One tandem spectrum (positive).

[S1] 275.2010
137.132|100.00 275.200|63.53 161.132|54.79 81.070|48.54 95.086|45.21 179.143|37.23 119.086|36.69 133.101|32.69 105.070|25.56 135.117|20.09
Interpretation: The ion is C18H27O2+. Confidence 1.00. RT = 3.9 min

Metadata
Organism or sample type: Mus musculus
Mass spectrometer: Q Exactive
Preparation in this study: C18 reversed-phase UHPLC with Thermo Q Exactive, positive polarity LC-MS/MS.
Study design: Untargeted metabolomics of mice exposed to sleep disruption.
Strain: C57BL/6N
Treatment: sleep disruption (group not specified)
Method: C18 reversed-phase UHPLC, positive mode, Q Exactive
Study: ONR MouseStudy
